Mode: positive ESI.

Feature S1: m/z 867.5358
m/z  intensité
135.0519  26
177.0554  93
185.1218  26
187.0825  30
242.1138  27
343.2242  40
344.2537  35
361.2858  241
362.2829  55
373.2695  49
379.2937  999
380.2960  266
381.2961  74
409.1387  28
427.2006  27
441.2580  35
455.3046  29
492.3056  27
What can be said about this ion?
Unknown. Elutes at 5.1 min.

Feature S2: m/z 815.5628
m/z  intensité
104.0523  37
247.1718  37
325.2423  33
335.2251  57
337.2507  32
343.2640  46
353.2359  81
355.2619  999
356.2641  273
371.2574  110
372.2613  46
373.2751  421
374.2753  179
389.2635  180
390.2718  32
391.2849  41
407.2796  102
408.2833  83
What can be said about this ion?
Unknown. Elutes at 5.4 min.

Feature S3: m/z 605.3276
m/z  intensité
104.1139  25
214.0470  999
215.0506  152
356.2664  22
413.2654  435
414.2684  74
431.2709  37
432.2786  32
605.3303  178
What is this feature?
No annotation. Elutes at 6.4 min.

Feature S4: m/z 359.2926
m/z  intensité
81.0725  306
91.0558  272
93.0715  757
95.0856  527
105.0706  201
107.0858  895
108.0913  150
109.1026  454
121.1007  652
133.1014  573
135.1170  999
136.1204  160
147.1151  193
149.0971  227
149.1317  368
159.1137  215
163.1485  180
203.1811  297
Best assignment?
Composition C24H39O2+; not identified further. Estimated probability 1.00. Elutes at 7.3 min.
Peak formulas, by exact mass: m/z 95.0856 C7H11+ | m/z 105.0706 C8H9+ | m/z 107.0858 C8H11+ | m/z 121.1007 C9H13+ | m/z 133.1014 C10H13+ | m/z 135.1170 C10H15+ | m/z 149.0971 C10H13O+ | m/z 163.1485 C12H19+ | m/z 203.1811 C15H23+

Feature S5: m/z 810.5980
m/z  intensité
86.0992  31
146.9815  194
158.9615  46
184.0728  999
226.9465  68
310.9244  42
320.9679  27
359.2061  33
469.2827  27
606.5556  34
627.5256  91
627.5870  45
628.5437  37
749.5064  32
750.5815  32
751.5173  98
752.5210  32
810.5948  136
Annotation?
Composition C44H86NNaO8P+; not identified further. Likely class: Glycerophospholipids. Estimated probability 0.95. Elutes at 13.1 min.
Peak formulas, by exact mass: m/z 146.9815 C2H5NaO4P+ | m/z 627.5870 C39H80O3P+ | m/z 810.5948 precursor

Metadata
Source: Mus musculus
Instrument: maXis 4G
Material: feces
Treatment: glycocholic acid gavage
Extract: methanol-water (7:3)
Project: Bile acids gavage experiment
